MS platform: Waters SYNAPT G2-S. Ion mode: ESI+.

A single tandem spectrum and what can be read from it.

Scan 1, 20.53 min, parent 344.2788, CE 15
57.0353 121
80.0530 211
85.0287 999 C4H5O2+
88.9791 109
109.1009 700 C8H13+
145.1051 117
183.1751 146 C12H23O+
260.0702 146
302.2148 131
340.3359 146
344.2801 992 C19H38NO4+ (precursor)
Result: The ion is C19H38NO4+.
